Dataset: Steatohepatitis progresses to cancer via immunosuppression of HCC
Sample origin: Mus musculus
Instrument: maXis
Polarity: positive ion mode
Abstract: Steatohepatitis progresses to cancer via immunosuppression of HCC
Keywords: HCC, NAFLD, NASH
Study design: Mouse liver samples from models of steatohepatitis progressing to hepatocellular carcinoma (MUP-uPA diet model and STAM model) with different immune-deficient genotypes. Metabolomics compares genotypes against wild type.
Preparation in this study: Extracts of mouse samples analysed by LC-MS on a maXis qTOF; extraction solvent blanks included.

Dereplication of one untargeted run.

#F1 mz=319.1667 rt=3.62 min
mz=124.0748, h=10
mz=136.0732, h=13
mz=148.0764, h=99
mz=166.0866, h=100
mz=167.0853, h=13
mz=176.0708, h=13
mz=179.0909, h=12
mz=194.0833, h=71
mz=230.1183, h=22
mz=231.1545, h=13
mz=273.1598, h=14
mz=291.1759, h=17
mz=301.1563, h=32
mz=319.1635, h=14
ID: Likely formula C17H22N2O4 ([M+H]+, ion C17H23N2O4+). Confidence 0.90.
Peak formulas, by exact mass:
319.1635: C17H23N2O4+ precursor
301.1563: C17H21N2O3+
273.1598: C16H21N2O2+
230.1183: C14H16NO2+
176.0708: C10H10NO2+
167.0853: C13H11+
166.0866: C9H12NO2+
148.0764: C9H10NO+
124.0748: C7H10NO+

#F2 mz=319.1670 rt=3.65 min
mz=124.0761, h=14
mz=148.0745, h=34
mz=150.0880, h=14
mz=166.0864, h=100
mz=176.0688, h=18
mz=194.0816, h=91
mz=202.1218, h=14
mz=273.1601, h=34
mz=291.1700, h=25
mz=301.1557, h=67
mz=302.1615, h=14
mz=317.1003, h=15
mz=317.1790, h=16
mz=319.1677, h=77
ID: Likely formula C17H22N2O4 ([M+H]+, ion C17H23N2O4+). Confidence 0.91.
Peak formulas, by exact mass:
319.1677: C17H23N2O4+ precursor
301.1557: C17H21N2O3+
291.1700: C16H23N2O3+
273.1601: C16H21N2O2+
202.1218: C13H16NO+
194.0816: C10H12NO3+
166.0864: C9H12NO2+
124.0761: C7H10NO+

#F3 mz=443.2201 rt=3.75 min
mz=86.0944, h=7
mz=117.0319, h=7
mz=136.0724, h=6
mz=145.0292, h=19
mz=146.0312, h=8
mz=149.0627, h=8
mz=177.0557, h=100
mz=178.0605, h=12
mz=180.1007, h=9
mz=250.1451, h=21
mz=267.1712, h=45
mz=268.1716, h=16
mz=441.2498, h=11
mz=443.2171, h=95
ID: The ion is C24H31N2O6+. Likely class: Cinnamic acids and derivatives. Confidence 0.95.
Peak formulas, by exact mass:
443.2171: C24H31N2O6+ precursor
267.1712: C14H23N2O3+
250.1451: C14H20NO3+
180.1007: C10H14NO2+
177.0557: C10H9O3+
145.0292: C9H5O2+

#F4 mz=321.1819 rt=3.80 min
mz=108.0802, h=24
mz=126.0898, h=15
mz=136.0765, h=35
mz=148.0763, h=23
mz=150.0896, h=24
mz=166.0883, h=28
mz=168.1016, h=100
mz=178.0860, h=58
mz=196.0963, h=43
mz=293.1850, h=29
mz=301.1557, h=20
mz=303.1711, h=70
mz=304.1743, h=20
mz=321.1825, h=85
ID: Likely formula C17H24N2O4 ([M+H]+, ion C17H25N2O4+). Confidence 0.94.
Peak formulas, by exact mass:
321.1825: C17H25N2O4+ precursor
303.1711: C17H23N2O3+
293.1850: C16H25N2O3+
196.0963: C10H14NO3+
178.0860: C10H12NO2+
168.1016: C9H14NO2+
148.0763: C9H10NO+
136.0765: C8H10NO+
108.0802: C7H10N+

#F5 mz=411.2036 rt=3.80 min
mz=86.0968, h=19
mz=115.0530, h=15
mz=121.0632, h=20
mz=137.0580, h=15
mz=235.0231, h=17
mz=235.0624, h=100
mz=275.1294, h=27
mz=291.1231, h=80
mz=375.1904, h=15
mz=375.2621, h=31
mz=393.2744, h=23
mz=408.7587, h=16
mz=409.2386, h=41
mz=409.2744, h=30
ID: No confident match or formula.

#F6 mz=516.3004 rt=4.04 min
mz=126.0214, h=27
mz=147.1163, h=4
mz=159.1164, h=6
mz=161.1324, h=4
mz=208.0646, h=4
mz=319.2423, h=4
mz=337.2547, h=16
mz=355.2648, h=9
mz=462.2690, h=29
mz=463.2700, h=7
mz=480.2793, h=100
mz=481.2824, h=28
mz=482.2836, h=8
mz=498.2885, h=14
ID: Level 3: C26H45NO7S | [M+H]+ | taurohyocholic acid or isomer | CC(CCC(=O)NCCS(=O)(=O)O)C1CCC2C3C(O)C(O)C4CC(O)CCC4(C)C3CCC12C. Compound class: Lipids and lipid-like molecules / Steroids and steroid derivatives.
Peak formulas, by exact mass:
498.2885: C26H44NO6S+
480.2793: C26H42NO5S+
462.2690: C26H40NO4S+
319.2423: C24H31+
126.0214: C2H8NO3S+

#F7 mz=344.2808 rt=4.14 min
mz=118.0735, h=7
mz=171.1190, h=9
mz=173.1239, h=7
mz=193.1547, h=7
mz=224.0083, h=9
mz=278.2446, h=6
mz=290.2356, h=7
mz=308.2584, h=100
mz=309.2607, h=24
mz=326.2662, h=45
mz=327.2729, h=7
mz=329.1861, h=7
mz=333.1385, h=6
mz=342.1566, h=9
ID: The ion is C19H38NO4+. Confidence 0.98.
Peak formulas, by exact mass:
308.2584: C19H34NO2+

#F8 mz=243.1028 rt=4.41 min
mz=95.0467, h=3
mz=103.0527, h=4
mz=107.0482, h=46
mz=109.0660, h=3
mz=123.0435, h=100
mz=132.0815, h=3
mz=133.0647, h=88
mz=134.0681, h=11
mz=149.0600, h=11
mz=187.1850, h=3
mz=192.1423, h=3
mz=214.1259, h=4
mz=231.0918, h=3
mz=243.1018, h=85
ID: [M+H]+ of Equol (C15H14O3); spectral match. Oc1ccc(C2COc3cc(O)ccc3C2)cc1. Class: Phenylpropanoids and polyketides / Isoflavonoids.
Peak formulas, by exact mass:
243.1018: C15H15O3+ precursor
149.0600: C9H9O2+ (piece *C1COc2cc(O)ccc2C1)
133.0647: C9H9O+
123.0435: C7H7O2+
107.0482: C7H7O+ hydroxybenzyl

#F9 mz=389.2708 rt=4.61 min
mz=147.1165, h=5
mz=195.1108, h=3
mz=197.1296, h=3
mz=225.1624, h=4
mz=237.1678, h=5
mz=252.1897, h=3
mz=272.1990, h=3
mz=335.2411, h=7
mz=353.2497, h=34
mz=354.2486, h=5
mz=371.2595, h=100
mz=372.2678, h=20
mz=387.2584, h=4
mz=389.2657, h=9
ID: The ion is C24H37O4+. Likely class: Steroids and steroid derivatives. Confidence 1.00.
Ranked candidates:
3beta-Hydroxy-11-oxo-5beta-chol-8-en-24-oic Acid, CC(CCC(=O)O)C1CCC2C3=C(C(=O)CC21C)C1(C)CCC(O)CC1CC3 as [M+H]+, p=0.04
3,12-Diketocholanic acid, CC(CCC(=O)O)C1CCC2C3CCC4CC(=O)CCC4(C)C3CC(=O)C12C as [M+H]+, p=0.04
3beta,7alpha,12alpha-Trihydroxychol-5-en-24-oic Acid, CC(CCC(=O)O)C1CCC2C3C(O)C=C4CC(O)CCC4(C)C3CC(O)C12C as [M+H-H2O]+, p=0.03
other, p=0.89
Peak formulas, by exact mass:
389.2657: C24H37O4+ precursor
372.2678: C24H36O3+•
371.2595: C24H35O3+
353.2497: C24H33O2+
147.1165: C11H15+

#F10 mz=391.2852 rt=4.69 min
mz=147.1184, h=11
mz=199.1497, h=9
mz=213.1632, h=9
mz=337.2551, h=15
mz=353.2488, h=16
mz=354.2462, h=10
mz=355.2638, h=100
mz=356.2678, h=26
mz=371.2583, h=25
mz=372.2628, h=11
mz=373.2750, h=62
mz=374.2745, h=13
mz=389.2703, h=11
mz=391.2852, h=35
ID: The ion is C24H39O4+. Likely class: Steroids and steroid derivatives. Confidence 1.00.
Peak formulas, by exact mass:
391.2852: C24H39O4+ precursor
373.2750: C24H37O3+
355.2638: C24H35O2+
213.1632: C16H21+

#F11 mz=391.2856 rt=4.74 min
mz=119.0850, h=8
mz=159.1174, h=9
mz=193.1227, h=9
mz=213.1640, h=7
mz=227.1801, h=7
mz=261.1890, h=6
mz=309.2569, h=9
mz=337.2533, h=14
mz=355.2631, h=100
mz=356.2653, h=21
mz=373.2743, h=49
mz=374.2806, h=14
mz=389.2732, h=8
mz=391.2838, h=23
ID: The ion is C24H39O4+. Likely class: Steroids and steroid derivatives. Confidence 1.00.
Peak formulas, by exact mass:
391.2838: C24H39O4+ precursor
373.2743: C24H37O3+
355.2631: C24H35O2+
337.2533: C24H33O+
309.2569: C23H33+
227.1801: C17H23+
213.1640: C16H21+
193.1227: C12H17O2+
159.1174: C12H15+
119.0850: C9H11+

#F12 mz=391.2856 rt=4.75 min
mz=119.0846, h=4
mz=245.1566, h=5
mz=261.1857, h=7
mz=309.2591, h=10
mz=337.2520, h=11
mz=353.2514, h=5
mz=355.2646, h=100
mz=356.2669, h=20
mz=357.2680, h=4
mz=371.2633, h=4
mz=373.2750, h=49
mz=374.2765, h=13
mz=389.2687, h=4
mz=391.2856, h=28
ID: The ion is C24H39O4+. Likely class: Steroids and steroid derivatives. Confidence 1.00.
Peak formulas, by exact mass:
391.2856: C24H39O4+ precursor
373.2750: C24H37O3+
355.2646: C24H35O2+
337.2520: C24H33O+
309.2591: C23H33+
261.1857: C17H25O2+
119.0846: C9H11+

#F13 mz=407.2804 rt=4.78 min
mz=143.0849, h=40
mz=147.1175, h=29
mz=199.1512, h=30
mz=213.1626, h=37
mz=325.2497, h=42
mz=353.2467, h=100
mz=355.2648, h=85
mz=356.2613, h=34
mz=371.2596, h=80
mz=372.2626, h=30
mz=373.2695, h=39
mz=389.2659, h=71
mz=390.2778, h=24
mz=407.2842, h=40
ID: The ion is C24H39O5+. Likely class: Steroids and steroid derivatives. Confidence 1.00.
Peak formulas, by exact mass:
390.2778: C24H38O4+•
389.2659: C24H37O4+
371.2596: C24H35O3+
353.2467: C24H33O2+
213.1626: C16H21+
147.1175: C11H15+
143.0849: C11H11+

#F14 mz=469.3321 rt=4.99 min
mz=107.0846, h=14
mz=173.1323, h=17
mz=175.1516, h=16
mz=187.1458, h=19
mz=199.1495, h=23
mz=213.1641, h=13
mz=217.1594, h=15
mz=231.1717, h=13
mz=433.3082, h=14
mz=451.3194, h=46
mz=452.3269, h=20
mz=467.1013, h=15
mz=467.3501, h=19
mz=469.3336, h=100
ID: The ion is C30H45O4+. Confidence 0.99.
Peak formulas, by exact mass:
469.3336: C30H45O4+ precursor
452.3269: C30H44O3+•
451.3194: C30H43O3+
433.3082: C30H41O2+
217.1594: C15H21O+
213.1641: C16H21+
199.1495: C15H19+
173.1323: C13H17+
107.0846: C8H11+

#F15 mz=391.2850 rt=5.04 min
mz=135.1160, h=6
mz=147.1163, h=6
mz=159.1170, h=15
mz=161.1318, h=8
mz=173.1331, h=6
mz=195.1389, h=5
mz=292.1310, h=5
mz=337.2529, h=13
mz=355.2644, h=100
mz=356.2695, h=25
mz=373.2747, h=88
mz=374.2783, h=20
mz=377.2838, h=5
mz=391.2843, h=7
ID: The ion is C24H39O4+. Likely class: Steroids and steroid derivatives. Confidence 1.00.
Peak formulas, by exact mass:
391.2843: C24H39O4+ precursor
373.2747: C24H37O3+
355.2644: C24H35O2+
337.2529: C24H33O+
195.1389: C12H19O2+
173.1331: C13H17+
161.1318: C12H17+
159.1170: C12H15+
147.1163: C11H15+
135.1160: C10H15+

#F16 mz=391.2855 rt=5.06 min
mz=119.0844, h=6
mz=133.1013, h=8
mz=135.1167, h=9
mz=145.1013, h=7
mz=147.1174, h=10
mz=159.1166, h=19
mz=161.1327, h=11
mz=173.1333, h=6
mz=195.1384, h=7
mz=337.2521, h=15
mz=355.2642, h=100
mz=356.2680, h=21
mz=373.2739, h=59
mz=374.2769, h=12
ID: The ion is C24H39O4+. Likely class: Steroids and steroid derivatives. Confidence 1.00.
Peak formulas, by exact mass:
373.2739: C24H37O3+
355.2642: C24H35O2+
337.2521: C24H33O+
195.1384: C12H19O2+
173.1333: C13H17+
161.1327: C12H17+
159.1166: C12H15+
147.1174: C11H15+
145.1013: C11H13+
135.1167: C10H15+
133.1013: C10H13+

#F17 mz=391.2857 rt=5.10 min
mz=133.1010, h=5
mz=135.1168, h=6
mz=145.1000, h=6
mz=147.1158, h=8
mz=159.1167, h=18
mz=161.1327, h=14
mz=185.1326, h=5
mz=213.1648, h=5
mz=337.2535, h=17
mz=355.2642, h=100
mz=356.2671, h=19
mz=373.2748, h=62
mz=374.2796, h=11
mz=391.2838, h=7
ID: The ion is C24H39O4+. Likely class: Steroids and steroid derivatives. Confidence 1.00.
Peak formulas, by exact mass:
391.2838: C24H39O4+ precursor
373.2748: C24H37O3+
355.2642: C24H35O2+
337.2535: C24H33O+
213.1648: C16H21+
185.1326: C14H17+
161.1327: C12H17+
159.1167: C12H15+
147.1158: C11H15+
135.1168: C10H15+
133.1010: C10H13+

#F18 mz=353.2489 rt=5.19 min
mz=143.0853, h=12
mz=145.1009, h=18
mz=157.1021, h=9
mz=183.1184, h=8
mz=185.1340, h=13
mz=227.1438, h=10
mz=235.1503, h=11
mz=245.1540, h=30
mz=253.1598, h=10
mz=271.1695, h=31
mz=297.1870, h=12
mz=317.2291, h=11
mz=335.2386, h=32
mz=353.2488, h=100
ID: The ion is C24H33O2+. Likely class: Steroids and steroid derivatives. May be an in-source fragment. Confidence 1.00.
Peak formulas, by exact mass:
353.2488: C24H33O2+ precursor
335.2386: C24H31O+
297.1870: C20H25O2+
271.1695: C18H23O2+
253.1598: C18H21O+
245.1540: C16H21O2+
227.1438: C16H19O+
157.1021: C12H13+
145.1009: C11H13+
143.0853: C11H11+

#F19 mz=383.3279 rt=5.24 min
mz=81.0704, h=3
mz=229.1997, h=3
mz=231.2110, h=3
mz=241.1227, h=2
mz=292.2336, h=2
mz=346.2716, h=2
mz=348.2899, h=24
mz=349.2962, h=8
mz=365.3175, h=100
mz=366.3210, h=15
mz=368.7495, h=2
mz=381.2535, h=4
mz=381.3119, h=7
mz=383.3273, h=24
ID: Likely formula C22H42N2O3 ([M+H]+, ion C22H43N2O3+). Confidence 0.93.
Peak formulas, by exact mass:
383.3273: C22H43N2O3+ precursor
365.3175: C22H41N2O2+
348.2899: C22H38NO2+

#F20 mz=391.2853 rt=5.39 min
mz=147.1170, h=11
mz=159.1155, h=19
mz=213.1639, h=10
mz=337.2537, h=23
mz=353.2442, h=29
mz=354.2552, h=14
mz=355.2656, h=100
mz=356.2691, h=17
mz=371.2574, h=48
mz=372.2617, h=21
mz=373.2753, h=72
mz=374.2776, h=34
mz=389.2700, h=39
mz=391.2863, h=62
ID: The ion is C24H39O4+. Likely class: Steroids and steroid derivatives. May be an in-source fragment. Confidence 1.00.
Peak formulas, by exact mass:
391.2863: C24H39O4+ precursor
373.2753: C24H37O3+
355.2656: C24H35O2+
354.2552: C24H34O2+•
337.2537: C24H33O+
213.1639: C16H21+
147.1170: C11H15+

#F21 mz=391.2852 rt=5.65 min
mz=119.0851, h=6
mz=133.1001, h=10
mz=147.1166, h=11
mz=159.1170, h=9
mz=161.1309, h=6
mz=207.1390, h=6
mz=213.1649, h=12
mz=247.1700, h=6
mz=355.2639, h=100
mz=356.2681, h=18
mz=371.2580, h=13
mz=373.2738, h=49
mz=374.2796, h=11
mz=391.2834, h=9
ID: The ion is C24H39O4+. Likely class: Steroids and steroid derivatives. Confidence 1.00.
Peak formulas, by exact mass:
391.2834: C24H39O4+ precursor
373.2738: C24H37O3+
355.2639: C24H35O2+
247.1700: C16H23O2+
213.1649: C16H21+
207.1390: C13H19O2+
159.1170: C12H15+
147.1166: C11H15+
133.1001: C10H13+
119.0851: C9H11+

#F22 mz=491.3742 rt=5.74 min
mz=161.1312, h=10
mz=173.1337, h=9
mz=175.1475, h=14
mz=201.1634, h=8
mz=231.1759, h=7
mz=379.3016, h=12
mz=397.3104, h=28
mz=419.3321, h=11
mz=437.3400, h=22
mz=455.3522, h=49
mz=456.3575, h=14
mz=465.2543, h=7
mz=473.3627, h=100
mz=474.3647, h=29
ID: The ion is C30H51O5+. Confidence 1.00.
Peak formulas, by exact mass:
473.3627: C30H49O4+
455.3522: C30H47O3+
437.3400: C30H45O2+
419.3321: C30H43O+
397.3104: C27H41O2+
379.3016: C27H39O+
231.1759: C16H23O+
201.1634: C15H21+
175.1475: C13H19+
173.1337: C13H17+

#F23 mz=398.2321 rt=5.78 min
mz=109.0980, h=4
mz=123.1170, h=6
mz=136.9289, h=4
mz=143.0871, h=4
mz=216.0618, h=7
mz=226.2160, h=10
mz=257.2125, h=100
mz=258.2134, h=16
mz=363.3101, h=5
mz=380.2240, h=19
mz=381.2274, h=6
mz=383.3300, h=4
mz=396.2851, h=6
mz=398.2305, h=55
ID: [M+H]+ of LPE 12:0, C17H36NO7P (rule-based lipid annotation).
Peak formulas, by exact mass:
398.2305: C17H37NO7P+ precursor
257.2125: C15H29O3+
226.2160: C14H28NO+
216.0618: C5H15NO6P+
123.1170: C9H15+

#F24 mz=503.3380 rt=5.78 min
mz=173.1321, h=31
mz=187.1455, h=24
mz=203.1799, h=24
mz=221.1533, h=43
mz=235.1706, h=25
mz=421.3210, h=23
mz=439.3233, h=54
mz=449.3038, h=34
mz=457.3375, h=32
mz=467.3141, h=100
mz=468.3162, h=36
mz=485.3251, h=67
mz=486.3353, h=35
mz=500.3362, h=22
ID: The ion is C30H47O6+. Confidence 1.00.
Peak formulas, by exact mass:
486.3353: C30H46O5+•
485.3251: C30H45O5+
467.3141: C30H43O4+
449.3038: C30H41O3+
439.3233: C29H43O3+
235.1706: C15H23O2+
221.1533: C14H21O2+
203.1799: C15H23+
173.1321: C13H17+

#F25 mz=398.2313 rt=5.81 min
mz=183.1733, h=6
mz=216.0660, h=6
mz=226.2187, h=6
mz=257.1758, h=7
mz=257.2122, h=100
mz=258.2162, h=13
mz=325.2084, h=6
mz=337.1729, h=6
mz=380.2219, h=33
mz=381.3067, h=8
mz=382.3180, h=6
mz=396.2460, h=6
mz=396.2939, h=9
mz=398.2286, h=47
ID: Lipid: LPE 12:0 (C17H36NO7P, [M+H]+).
Peak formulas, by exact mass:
398.2286: C17H37NO7P+ precursor
380.2219: C17H35NO6P+
257.2122: C15H29O3+
257.1758: C14H25O4+
183.1733: C12H23O+

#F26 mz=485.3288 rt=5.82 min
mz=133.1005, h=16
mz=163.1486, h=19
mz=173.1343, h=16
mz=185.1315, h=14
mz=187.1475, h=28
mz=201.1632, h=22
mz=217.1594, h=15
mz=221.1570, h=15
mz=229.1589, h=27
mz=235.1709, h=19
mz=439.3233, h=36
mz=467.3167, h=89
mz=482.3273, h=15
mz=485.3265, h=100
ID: The ion is C30H45O5+. Confidence 0.98.
Peak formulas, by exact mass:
485.3265: C30H45O5+ precursor
467.3167: C30H43O4+
439.3233: C29H43O3+
235.1709: C15H23O2+
229.1589: C16H21O+
217.1594: C15H21O+
201.1632: C15H21+
187.1475: C14H19+
185.1315: C14H17+
163.1486: C12H19+
133.1005: C10H13+

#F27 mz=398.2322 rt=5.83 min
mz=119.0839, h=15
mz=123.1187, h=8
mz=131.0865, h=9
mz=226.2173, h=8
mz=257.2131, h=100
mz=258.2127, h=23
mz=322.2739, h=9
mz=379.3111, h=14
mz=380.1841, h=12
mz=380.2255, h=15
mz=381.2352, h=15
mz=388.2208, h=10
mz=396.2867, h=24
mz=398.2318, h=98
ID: lysophosphatidylethanolamine; LPE 12:0; C17H36NO7P; [M+H]+.
Peak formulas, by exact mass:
398.2318: C17H37NO7P+ precursor
226.2173: C14H28NO+
131.0865: C10H11+

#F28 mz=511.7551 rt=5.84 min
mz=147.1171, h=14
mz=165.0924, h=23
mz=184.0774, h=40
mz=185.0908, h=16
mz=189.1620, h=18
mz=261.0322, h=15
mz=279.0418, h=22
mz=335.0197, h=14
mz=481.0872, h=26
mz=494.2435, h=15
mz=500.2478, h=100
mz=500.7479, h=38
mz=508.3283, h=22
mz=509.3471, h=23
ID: No confident match or formula.

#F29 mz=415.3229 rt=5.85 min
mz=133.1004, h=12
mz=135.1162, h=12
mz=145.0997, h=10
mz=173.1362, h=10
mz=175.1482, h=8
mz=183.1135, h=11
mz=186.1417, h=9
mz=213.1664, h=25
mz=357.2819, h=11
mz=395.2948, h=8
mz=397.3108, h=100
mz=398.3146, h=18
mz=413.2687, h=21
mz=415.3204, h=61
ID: The ion is C27H43O3+. Likely class: Steroids and steroid derivatives. Confidence 0.98.
Peak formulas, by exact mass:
415.3204: C27H43O3+ precursor
397.3108: C27H41O2+
175.1482: C13H19+
135.1162: C10H15+
133.1004: C10H13+

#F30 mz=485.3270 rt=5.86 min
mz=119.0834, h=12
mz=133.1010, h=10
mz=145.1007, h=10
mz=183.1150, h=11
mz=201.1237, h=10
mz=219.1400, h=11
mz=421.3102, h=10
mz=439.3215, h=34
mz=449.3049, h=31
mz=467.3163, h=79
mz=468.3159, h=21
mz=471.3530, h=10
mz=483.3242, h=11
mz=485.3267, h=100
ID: The ion is C30H45O5+. Confidence 0.99.
Peak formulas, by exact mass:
485.3267: C30H45O5+ precursor
467.3163: C30H43O4+
449.3049: C30H41O3+
439.3215: C29H43O3+
421.3102: C29H41O2+
145.1007: C11H13+
133.1010: C10H13+

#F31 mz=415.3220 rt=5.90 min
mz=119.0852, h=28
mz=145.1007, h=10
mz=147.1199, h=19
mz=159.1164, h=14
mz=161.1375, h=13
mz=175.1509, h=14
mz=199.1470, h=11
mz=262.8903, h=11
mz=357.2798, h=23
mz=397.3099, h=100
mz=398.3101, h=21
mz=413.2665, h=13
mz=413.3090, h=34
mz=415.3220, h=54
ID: The ion is C27H43O3+. Likely class: Steroids and steroid derivatives. Confidence 1.00.
Peak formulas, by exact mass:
415.3220: C27H43O3+ precursor
397.3099: C27H41O2+
357.2798: C24H37O2+
199.1470: C15H19+
159.1164: C12H15+
145.1007: C11H13+
119.0852: C9H11+

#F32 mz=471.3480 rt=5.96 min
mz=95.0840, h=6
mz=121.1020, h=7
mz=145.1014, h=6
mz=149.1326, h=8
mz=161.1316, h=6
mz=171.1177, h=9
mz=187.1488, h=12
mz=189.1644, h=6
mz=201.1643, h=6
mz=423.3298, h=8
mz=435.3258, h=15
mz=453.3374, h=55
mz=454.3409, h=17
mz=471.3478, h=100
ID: The ion is C30H47O4+. Confidence 1.00.
Ranked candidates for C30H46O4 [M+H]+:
3beta-3,24-Dihydroxy-9(11),12-oleanadien-30-oic acid, CC1(C(=O)O)CCC2(C)CCC3(C)C(=CC=C4C5(C)CCC(O)C(C)(CO)C5CCC43C)C2C1, p=0.07
CC12CC(OC1=O)C1(C)CCC3(C)C(=CCC4C5(C)CCC(O)C(C)(CO)C5CCC43C)C1C2, p=0.04
other, p=0.89
Peak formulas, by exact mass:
471.3478: C30H47O4+ precursor
453.3374: C30H45O3+
435.3258: C30H43O2+
201.1643: C15H21+
189.1644: C14H21+
187.1488: C14H19+
171.1177: C13H15+
161.1316: C12H17+
149.1326: C11H17+
145.1014: C11H13+
121.1020: C9H13+

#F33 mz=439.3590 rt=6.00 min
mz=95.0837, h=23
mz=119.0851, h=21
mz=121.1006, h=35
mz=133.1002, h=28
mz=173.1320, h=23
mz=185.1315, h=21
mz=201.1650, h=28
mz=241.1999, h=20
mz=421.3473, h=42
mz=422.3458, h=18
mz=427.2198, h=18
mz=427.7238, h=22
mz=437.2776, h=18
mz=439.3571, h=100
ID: The ion is C30H47O2+. Likely class: Prenol lipids. Confidence 0.99.
Peak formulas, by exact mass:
439.3571: C30H47O2+ precursor
421.3473: C30H45O+
201.1650: C15H21+
185.1315: C14H17+
173.1320: C13H17+
133.1002: C10H13+
121.1006: C9H13+
119.0851: C9H11+
